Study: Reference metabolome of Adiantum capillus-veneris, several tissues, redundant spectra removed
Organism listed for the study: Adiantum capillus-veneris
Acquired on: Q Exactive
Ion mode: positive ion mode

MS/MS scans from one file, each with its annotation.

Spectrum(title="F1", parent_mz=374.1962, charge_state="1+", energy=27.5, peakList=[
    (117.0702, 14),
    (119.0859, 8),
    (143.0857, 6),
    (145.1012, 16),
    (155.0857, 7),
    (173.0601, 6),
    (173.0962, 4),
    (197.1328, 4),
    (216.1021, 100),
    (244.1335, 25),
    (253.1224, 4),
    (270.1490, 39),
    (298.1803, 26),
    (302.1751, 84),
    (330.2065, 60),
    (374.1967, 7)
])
Neutral formula C21H27NO5 ([M+H]+); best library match Spirotetramat, SMILES CCOC(=O)OC1=C(c2cc(C)ccc2C)C(=O)NC12CCC(OC)CC2.
Annotated peaks: m/z 117.0702 C9H9+ | m/z 119.0859 C9H11+ | m/z 143.0857 C11H11+ | m/z 145.1012 C11H13+ | m/z 155.0857 C12H11+ | m/z 173.0601 C11H9O2+ | m/z 173.0962 C12H13O+ | m/z 197.1328 C15H17+ | m/z 216.1021 C13H14NO2+ | m/z 244.1335 C15H18NO2+ | m/z 253.1224 C17H17O2+ | m/z 270.1490 C17H20NO2+ | m/z 298.1803 C19H24NO2+ (C2H4O3 lost) | m/z 302.1751 C18H24NO3+ (C3H4O2 lost) | m/z 330.2065 C20H28NO3+ (CO2 lost) | m/z 374.1967 precursor

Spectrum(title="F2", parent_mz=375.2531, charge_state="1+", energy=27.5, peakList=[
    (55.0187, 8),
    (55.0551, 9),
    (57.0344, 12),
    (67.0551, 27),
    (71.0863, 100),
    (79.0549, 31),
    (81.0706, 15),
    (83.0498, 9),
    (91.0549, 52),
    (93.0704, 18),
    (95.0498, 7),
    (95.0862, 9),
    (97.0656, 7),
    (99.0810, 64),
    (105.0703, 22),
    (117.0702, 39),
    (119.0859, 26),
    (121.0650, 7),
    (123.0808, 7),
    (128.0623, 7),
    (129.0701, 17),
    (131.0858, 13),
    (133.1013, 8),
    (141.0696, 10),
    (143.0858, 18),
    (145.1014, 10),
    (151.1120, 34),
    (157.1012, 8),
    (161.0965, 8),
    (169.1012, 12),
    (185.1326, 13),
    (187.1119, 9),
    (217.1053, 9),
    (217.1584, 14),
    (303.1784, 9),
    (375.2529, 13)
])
The ion is C23H35O4+.
Annotated peaks: m/z 55.0187 C3H3O+ | m/z 55.0551 C4H7+ | m/z 57.0344 C3H5O+ | m/z 67.0551 C5H7+ | m/z 71.0863 C5H11+ | m/z 79.0549 C6H7+ | m/z 81.0706 C6H9+ | m/z 83.0498 C5H7O+ | m/z 91.0549 C7H7+ | m/z 93.0704 C7H9+ | m/z 95.0498 C6H7O+ | m/z 95.0862 C7H11+ | m/z 97.0656 C6H9O+ | m/z 99.0810 C6H11O+ | m/z 105.0703 C8H9+ | m/z 117.0702 C9H9+ | m/z 119.0859 C9H11+ | m/z 121.0650 C8H9O+ | m/z 123.0808 C8H11O+ | m/z 129.0701 C10H9+ | m/z 131.0858 C10H11+ | m/z 133.1013 C10H13+ | m/z 141.0696 C11H9+ | m/z 143.0858 C11H11+ | m/z 145.1014 C11H13+ | m/z 151.1120 C10H15O+ | m/z 157.1012 C12H13+ | m/z 161.0965 C11H13O+ | m/z 169.1012 C13H13+ | m/z 185.1326 C14H17+ | m/z 187.1119 C13H15O+ | m/z 217.1584 C15H21O+ | m/z 375.2529 precursor

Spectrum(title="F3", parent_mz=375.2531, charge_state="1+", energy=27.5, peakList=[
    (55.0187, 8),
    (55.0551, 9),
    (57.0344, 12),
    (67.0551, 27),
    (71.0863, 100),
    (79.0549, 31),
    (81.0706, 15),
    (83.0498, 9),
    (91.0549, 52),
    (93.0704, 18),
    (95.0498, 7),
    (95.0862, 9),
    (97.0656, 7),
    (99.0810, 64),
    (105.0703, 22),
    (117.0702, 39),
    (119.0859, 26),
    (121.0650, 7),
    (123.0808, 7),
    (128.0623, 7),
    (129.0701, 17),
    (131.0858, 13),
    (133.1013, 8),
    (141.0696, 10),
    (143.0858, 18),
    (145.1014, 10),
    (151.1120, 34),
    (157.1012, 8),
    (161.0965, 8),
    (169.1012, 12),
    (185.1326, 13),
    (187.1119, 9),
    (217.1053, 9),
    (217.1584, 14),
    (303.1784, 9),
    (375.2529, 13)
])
The ion is C23H35O4+.
Annotated peaks: m/z 55.0187 C3H3O+ | m/z 55.0551 C4H7+ | m/z 57.0344 C3H5O+ | m/z 67.0551 C5H7+ | m/z 71.0863 C5H11+ | m/z 79.0549 C6H7+ | m/z 81.0706 C6H9+ | m/z 83.0498 C5H7O+ | m/z 91.0549 C7H7+ | m/z 93.0704 C7H9+ | m/z 95.0498 C6H7O+ | m/z 95.0862 C7H11+ | m/z 97.0656 C6H9O+ | m/z 99.0810 C6H11O+ | m/z 105.0703 C8H9+ | m/z 117.0702 C9H9+ | m/z 119.0859 C9H11+ | m/z 121.0650 C8H9O+ | m/z 123.0808 C8H11O+ | m/z 129.0701 C10H9+ | m/z 131.0858 C10H11+ | m/z 133.1013 C10H13+ | m/z 141.0696 C11H9+ | m/z 143.0858 C11H11+ | m/z 145.1014 C11H13+ | m/z 151.1120 C10H15O+ | m/z 157.1012 C12H13+ | m/z 161.0965 C11H13O+ | m/z 169.1012 C13H13+ | m/z 185.1326 C14H17+ | m/z 187.1119 C13H15O+ | m/z 217.1584 C15H21O+ | m/z 375.2529 precursor

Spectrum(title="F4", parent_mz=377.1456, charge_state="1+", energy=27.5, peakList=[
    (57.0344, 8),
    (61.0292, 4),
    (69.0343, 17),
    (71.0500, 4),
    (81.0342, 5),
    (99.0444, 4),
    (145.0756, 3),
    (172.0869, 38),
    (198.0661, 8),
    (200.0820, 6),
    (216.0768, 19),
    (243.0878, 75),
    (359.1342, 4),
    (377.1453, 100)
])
Level 2: Riboflavin | C17H20N4O6 | [M+H]+ | Cc1cc2nc3c(=O)[nH]c(=O)nc-3n(CC(O)C(O)C(O)CO)c2cc1C.
Annotated peaks: m/z 57.0344 C3H5O+ | m/z 61.0292 C2H5O2+ | m/z 69.0343 C4H5O+ | m/z 71.0500 C4H7O+ | m/z 81.0342 C5H5O+ | m/z 99.0444 C5H7O2+ | m/z 172.0869 C10H10N3+ | m/z 198.0661 C11H8N3O+ | m/z 200.0820 C11H10N3O+ | m/z 216.0768 C11H10N3O2+ | m/z 377.1453 precursor

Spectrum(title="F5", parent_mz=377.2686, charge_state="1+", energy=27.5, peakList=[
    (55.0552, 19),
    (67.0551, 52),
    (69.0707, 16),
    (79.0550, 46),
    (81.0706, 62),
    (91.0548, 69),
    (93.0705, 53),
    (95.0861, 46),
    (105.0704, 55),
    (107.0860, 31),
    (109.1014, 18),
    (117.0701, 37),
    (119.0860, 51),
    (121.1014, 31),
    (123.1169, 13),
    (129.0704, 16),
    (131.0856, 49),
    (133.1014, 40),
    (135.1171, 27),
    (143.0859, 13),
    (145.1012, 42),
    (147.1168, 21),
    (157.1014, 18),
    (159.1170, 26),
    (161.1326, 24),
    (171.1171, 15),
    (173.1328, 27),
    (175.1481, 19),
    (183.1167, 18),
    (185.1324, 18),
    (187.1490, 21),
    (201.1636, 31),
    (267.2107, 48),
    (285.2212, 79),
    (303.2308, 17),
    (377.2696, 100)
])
The ion is C23H37O4+.
Annotated peaks: m/z 55.0552 C4H7+ | m/z 67.0551 C5H7+ | m/z 69.0707 C5H9+ | m/z 79.0550 C6H7+ | m/z 81.0706 C6H9+ | m/z 91.0548 C7H7+ | m/z 93.0705 C7H9+ | m/z 95.0861 C7H11+ | m/z 105.0704 C8H9+ | m/z 107.0860 C8H11+ | m/z 109.1014 C8H13+ | m/z 117.0701 C9H9+ | m/z 119.0860 C9H11+ | m/z 121.1014 C9H13+ | m/z 123.1169 C9H15+ | m/z 129.0704 C10H9+ | m/z 131.0856 C10H11+ | m/z 133.1014 C10H13+ | m/z 135.1171 C10H15+ | m/z 143.0859 C11H11+ | m/z 145.1012 C11H13+ | m/z 147.1168 C11H15+ | m/z 157.1014 C12H13+ | m/z 159.1170 C12H15+ | m/z 161.1326 C12H17+ | m/z 171.1171 C13H15+ | m/z 173.1328 C13H17+ | m/z 175.1481 C13H19+ | m/z 183.1167 C14H15+ | m/z 185.1324 C14H17+ | m/z 187.1490 C14H19+ | m/z 201.1636 C15H21+ | m/z 267.2107 C20H27+ | m/z 285.2212 C20H29O+ (C3H8O3 lost) | m/z 377.2696 precursor
